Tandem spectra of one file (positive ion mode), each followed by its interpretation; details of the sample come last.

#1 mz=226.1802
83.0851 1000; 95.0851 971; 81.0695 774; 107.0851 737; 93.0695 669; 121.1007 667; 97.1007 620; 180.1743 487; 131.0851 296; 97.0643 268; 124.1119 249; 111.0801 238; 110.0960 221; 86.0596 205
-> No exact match. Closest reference: Brassylic acid, O=C(O)CCCCCCCCCCCC(=O)O ([M+H-H2O]+ 227.1642), shifted by -0.9840 (+HN -O). That gives C13H24NO2+. Most simply O replaced by NH (such as acid to amide), position undetermined. Treat the relationship as a lead only. It comes off at 710 s.
Peak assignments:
- 81.0695: C6H9+ (loss of C7H15NO2)
- 83.0851: C6H11+ (loss of C7H13NO2)
- 93.0695: C7H9+ (loss of C6H15NO2)
- 95.0851: C7H11+ (loss of C6H13NO2)
- 97.0643: C6H9O+ (loss of C7H15NO)
- 97.1007: C7H13+ (loss of C6H11NO2)
- 107.0851: C8H11+ (loss of C5H13NO2)
- 110.0960: C7H12N+ (loss of C6H12O2)
- 111.0801: C7H11O+ (loss of C6H13NO)
- 121.1007: C9H13+ (loss of C4H11NO2)
- 124.1119: C8H14N+ (loss of C5H10O2)
- 131.0851: C10H11+ (loss of C3H13NO2)
- 180.1743: C12H22N+ (loss of CH2O2)

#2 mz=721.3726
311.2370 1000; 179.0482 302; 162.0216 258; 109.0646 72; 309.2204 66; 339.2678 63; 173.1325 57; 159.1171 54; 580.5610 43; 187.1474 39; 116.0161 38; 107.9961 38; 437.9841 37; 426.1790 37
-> No annotation. It comes off at 733 s.

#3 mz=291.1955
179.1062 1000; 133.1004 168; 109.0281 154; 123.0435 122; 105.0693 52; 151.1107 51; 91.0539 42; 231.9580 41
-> Composition C18H27O3+; not identified further. It comes off at 822 s.
Peak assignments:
- 91.0539: C7H7+
- 105.0693: C8H9+ (loss of C10H18O3)
- 109.0281: C6H5O2+ (loss of C12H22O)
- 123.0435: C7H7O2+ (loss of C11H20O)
- 133.1004: C10H13+ (loss of C8H14O3)
- 151.1107: C10H15O+ (loss of C8H12O2)
- 179.1062: C11H15O2+ (loss of C7H12O)

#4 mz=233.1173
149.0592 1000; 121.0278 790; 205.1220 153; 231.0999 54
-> Composition C14H17O3+; not identified further. Class: Organooxygen compounds. It comes off at 772 s.
Peak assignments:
- 121.0278: C7H5O2+ (loss of C7H12O)
- 149.0592: C9H9O2+ (loss of C5H8O)
- 205.1220: C13H17O2+ (loss of CO)

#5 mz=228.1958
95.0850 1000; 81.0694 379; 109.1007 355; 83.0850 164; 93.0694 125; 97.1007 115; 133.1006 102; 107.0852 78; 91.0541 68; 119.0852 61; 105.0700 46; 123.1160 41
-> Composition C13H26NO2+; not identified further. It comes off at 775 s.
Peak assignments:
- 81.0694: C6H9+ (loss of C7H17NO2)
- 83.0850: C6H11+ (loss of C7H15NO2)
- 91.0541: C7H7+ (loss of C6H19NO2)
- 93.0694: C7H9+ (loss of C6H17NO2)
- 95.0850: C7H11+ (loss of C6H15NO2)
- 97.1007: C7H13+ (loss of C6H13NO2)
- 105.0700: C8H9+ (loss of C5H17NO2)
- 107.0852: C8H11+ (loss of C5H15NO2)
- 109.1007: C8H13+ (loss of C5H13NO2)
- 119.0852: C9H11+ (loss of C4H15NO2)
- 123.1160: C9H15+ (loss of C4H11NO2)
- 133.1006: C10H13+ (loss of C3H13NO2)

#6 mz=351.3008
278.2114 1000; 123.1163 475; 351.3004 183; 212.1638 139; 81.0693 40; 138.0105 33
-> Ion C21H39N2O2+, likely [M+H]+ of C21H38N2O2; structure open. It comes off at 726 s.
Peak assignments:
- 123.1163: C9H15+
- 212.1638: C12H22NO2+ (loss of C9H17N)
- 278.2114: C17H28NO2+ (loss of C4H11N)
- 351.3004: C21H39N2O2+ (precursor)
Possible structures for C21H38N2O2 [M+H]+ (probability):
- CCCCCCCCC1CC(=O)N(C2CC(C)(C)NC(C)(C)C2)C1=O: 0.23
- CCC1C(=O)N(C2CC(C)(C)NC(C)(C)C2)C(=O)C1C(C)(CC)CC: 0.05
- CCC(C)(C)CC1C(=O)N(C2CC(C)(C)NC(C)(C)C2)C(=O)C1(C)C: 0.04
- not listed: 0.68

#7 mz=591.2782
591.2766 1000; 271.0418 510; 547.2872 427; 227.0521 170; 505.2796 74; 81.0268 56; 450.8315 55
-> Ion C29H44NaO11+, likely [M+Na]+ of C29H44O11; structure open. It comes off at 736 s.
Peak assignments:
- 227.0521: C8H12NaO6+
- 271.0418: C9H12NaO8+
- 547.2872: C28H44NaO9+ (loss of CO2)
- 591.2766: C29H44NaO11+ (precursor)

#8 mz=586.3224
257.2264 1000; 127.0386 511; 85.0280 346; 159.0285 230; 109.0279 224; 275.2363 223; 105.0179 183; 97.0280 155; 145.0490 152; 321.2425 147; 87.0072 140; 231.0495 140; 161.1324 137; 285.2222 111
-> Ion C29H48NO11+, likely [M+NH4]+ of C29H44O11; structure open. It comes off at 736 s.
Peak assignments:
- 85.0280: C4H5O2+
- 87.0072: C3H3O3+
- 97.0280: C5H5O2+
- 105.0179: C3H5O4+
- 109.0279: C6H5O2+
- 127.0386: C6H7O3+
- 145.0490: C6H9O4+
- 159.0285: C6H7O5+
- 161.1324: C12H17+
- 231.0495: C9H11O7+
- 257.2264: C19H29+
- 275.2363: C19H31O+

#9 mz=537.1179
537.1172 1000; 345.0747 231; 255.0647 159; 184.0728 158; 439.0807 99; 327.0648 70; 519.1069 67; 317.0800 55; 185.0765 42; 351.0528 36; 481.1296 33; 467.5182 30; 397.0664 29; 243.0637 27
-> Not annotated. It comes off at 793 s.

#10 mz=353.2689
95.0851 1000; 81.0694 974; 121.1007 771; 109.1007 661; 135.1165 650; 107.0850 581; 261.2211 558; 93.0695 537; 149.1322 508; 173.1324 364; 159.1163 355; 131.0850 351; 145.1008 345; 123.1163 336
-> Lipid MG 18:3 (C21H36O4, [M+H]+); chains and positions are not fixed. It comes off at 827 s.
Peak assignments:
- 81.0694: C6H9+
- 93.0695: C7H9+
- 95.0851: C7H11+
- 107.0850: C8H11+
- 109.1007: C8H13+
- 121.1007: C9H13+
- 123.1163: C9H15+
- 131.0850: C10H11+
- 135.1165: C10H15+
- 145.1008: C11H13+
- 149.1322: C11H17+
- 159.1163: C12H15+ (loss of C9H22O4)
- 173.1324: C13H17+ (loss of C8H20O4)
- 261.2211: C18H29O+ (loss of C3H8O3)

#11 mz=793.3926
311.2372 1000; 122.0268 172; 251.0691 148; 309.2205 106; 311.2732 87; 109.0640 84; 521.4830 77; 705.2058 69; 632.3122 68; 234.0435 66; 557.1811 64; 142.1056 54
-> No confident match or formula. It comes off at 740 s.

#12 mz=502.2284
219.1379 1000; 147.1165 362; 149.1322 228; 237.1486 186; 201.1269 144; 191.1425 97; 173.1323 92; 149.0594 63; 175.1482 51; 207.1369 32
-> Ion C23H36NO11+, likely [M+NH4]+ of C23H32O11; structure open. It comes off at 713 s.
Peak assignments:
- 147.1165: C11H15+
- 149.0594: C9H9O2+
- 149.1322: C11H17+
- 173.1323: C13H17+
- 175.1482: C13H19+
- 191.1425: C13H19O+
- 201.1269: C14H17O+
- 219.1379: C14H19O2+
- 237.1486: C14H21O3+

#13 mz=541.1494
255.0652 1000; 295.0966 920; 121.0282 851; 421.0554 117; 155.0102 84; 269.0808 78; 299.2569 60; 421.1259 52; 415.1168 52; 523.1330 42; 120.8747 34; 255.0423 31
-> No confident match or formula. It comes off at 713 s.

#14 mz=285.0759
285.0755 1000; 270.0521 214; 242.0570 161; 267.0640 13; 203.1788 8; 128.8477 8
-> Composition C16H13O5+; not identified further. It comes off at 796 s.
Peak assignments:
- 242.0570: C14H10O4+•
- 267.0640: C16H11O4+ (loss of H2O)
- 270.0521: C15H10O5+•
- 285.0755: C16H13O5+ (precursor)

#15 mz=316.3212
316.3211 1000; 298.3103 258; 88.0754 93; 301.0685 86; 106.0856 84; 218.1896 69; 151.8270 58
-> Composition C19H42NO2+; not identified further. It comes off at 834 s.
Peak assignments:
- 88.0754: C4H10NO+
- 106.0856: C4H12NO2+
- 298.3103: C19H40NO+ (loss of H2O)
- 316.3211: C19H42NO2+ (precursor)
Possible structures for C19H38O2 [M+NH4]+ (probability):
- FA 19:0, CCCCCCCCCCCCCCCCCCC(=O)O: 0.30
- Methyl stearate, CCCCCCCCCCCCCCCCCC(=O)OC: 0.05
- not listed: 0.65

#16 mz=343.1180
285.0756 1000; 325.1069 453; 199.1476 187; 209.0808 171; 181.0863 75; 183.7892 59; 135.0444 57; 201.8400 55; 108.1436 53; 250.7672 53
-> No annotation. It comes off at 744 s.

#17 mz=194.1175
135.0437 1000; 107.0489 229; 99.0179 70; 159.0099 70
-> Composition C11H16NO2+; not identified further. It comes off at 707 s.
Peak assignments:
- 107.0489: C7H7O+ (loss of C4H9NO)
- 135.0437: C8H7O2+ (loss of C3H9N)

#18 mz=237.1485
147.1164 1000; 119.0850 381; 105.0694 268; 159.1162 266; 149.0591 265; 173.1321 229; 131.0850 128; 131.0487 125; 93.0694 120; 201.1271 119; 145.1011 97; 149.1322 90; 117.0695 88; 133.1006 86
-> Ion C14H21O3+, likely [M+H]+ of C14H20O3; structure open. It comes off at 712 s.
Peak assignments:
- 93.0694: C7H9+ (loss of C7H12O3)
- 105.0694: C8H9+ (loss of C6H12O3)
- 117.0695: C9H9+ (loss of C5H12O3)
- 119.0850: C9H11+ (loss of C5H10O3)
- 131.0850: C10H11+ (loss of C4H10O3)
- 133.1006: C10H13+ (loss of C4H8O3)
- 145.1011: C11H13+ (loss of C3H8O3)
- 147.1164: C11H15+ (loss of C3H6O3)
- 149.0591: C9H9O2+ (loss of C5H12O)
- 149.1322: C11H17+ (loss of C3H4O3)
- 159.1162: C12H15+ (loss of C2H6O3)
- 173.1321: C13H17+ (loss of CH2O2 + H2O)
- 201.1271: C14H17O+ (loss of 2 H2O)

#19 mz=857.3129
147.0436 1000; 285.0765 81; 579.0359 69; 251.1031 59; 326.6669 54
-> Unassigned. It comes off at 706 s.

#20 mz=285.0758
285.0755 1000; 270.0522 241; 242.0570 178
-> Composition C16H13O5+; not identified further. It comes off at 741 s.
Peak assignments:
- 242.0570: C14H10O4+•
- 270.0522: C15H10O5+•
- 285.0755: C16H13O5+ (precursor)

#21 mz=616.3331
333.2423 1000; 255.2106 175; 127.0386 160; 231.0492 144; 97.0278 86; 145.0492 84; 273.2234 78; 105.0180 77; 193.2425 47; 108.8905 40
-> Ion C30H50NO12+, likely [M+NH4]+ of C30H46O12; structure open. Class: Prenol lipids. It comes off at 760 s.
Peak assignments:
- 97.0278: C5H5O2+
- 105.0180: C3H5O4+
- 127.0386: C6H7O3+
- 145.0492: C6H9O4+
- 231.0492: C9H11O7+
- 255.2106: C19H27+
- 333.2423: C21H33O3+

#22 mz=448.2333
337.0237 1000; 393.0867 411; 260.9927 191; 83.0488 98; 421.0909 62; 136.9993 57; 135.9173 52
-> Unassigned. It comes off at 812 s.

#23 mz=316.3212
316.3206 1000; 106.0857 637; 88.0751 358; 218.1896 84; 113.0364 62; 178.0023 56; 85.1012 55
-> Composition C19H42NO2+; not identified further. It comes off at 821 s.
Peak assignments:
- 85.1012: C6H13+
- 316.3206: C19H42NO2+ (precursor)

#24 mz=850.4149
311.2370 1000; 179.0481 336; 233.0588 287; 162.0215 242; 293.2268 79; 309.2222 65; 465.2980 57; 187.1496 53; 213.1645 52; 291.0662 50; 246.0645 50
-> Unassigned. It comes off at 734 s.

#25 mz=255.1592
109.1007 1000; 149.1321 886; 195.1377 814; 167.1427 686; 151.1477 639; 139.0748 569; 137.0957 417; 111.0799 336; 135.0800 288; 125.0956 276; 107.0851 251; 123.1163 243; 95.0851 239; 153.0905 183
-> Composition C14H23O4+; not identified further. It comes off at 806 s.
Peak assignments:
- 95.0851: C7H11+ (loss of C7H12O4)
- 107.0851: C8H11+ (loss of C6H12O4)
- 109.1007: C8H13+ (loss of C6H10O4)
- 111.0799: C7H11O+ (loss of C7H12O3)
- 123.1163: C9H15+ (loss of C5H8O4)
- 125.0956: C8H13O+ (loss of C6H10O3)
- 135.0800: C9H11O+ (loss of C5H12O3)
- 137.0957: C9H13O+ (loss of C5H10O3)
- 139.0748: C8H11O2+ (loss of C6H12O2)
- 149.1321: C11H17+ (loss of C3H6O4)
- 151.1477: C11H19+ (loss of C3H4O4)
- 153.0905: C9H13O2+ (loss of C5H10O2)
- 167.1427: C11H19O+ (loss of C3H4O3)
- 195.1377: C12H19O2+ (loss of C2H4O2)

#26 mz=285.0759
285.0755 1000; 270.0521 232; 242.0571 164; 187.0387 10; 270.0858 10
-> Composition C16H13O5+; not identified further. It comes off at 755 s.
Peak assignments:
- 187.0387: C11H7O3+ (loss of C5H6O2)
- 242.0571: C14H10O4+•
- 270.0521: C15H10O5+•
- 285.0755: C16H13O5+ (precursor)

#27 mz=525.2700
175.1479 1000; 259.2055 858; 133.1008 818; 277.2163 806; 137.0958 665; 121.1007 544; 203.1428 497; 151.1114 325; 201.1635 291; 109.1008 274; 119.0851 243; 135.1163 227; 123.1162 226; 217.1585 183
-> Composition C27H41O10+; not identified further. It comes off at 728 s.
Peak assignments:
- 109.1008: C8H13+
- 119.0851: C9H11+
- 121.1007: C9H13+
- 123.1162: C9H15+
- 133.1008: C10H13+
- 135.1163: C10H15+
- 137.0958: C9H13O+
- 151.1114: C10H15O+
- 175.1479: C13H19+
- 201.1635: C15H21+
- 203.1428: C14H19O+
- 217.1585: C15H21O+
- 259.2055: C18H27O+

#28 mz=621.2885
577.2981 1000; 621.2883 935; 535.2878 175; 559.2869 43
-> Ion C30H46NaO12+, likely [M+Na]+ of C30H46O12; structure open. It comes off at 746 s.
Peak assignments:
- 535.2878: C29H43O9+ (loss of CH3NaO3)
- 559.2869: C29H44NaO9+ (loss of CH2O3)
- 577.2981: C29H46NaO10+ (loss of CO2)
- 621.2883: C30H46NaO12+ (precursor)

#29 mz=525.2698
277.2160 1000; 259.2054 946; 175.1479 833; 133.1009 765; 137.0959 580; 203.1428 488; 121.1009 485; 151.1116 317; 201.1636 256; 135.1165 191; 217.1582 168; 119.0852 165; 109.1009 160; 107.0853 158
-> Composition C27H41O10+; not identified further. It comes off at 723 s.
Peak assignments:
- 107.0853: C8H11+
- 109.1009: C8H13+
- 119.0852: C9H11+
- 121.1009: C9H13+
- 133.1009: C10H13+
- 135.1165: C10H15+
- 137.0959: C9H13O+
- 151.1116: C10H15O+
- 175.1479: C13H19+
- 201.1636: C15H21+
- 203.1428: C14H19O+
- 217.1582: C15H21O+
- 259.2054: C18H27O+
- 277.2160: C18H29O2+

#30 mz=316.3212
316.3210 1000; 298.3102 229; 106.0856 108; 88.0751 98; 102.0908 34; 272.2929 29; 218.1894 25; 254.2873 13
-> Composition C19H42NO2+; not identified further. It comes off at 830 s.
Peak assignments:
- 298.3102: C19H40NO+ (loss of H2O)
- 316.3210: C19H42NO2+ (precursor)

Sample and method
Species: Sorghum bicolor
Instrument: Orbitrap Fusion
Preparation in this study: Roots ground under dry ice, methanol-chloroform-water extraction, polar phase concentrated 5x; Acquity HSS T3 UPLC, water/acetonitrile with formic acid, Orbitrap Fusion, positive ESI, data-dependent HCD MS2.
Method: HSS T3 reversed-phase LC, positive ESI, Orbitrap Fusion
Strain: accession PI29
Material: root
Title: Sorghum Root Metabolomics
Tags: Sorghum, root, plant
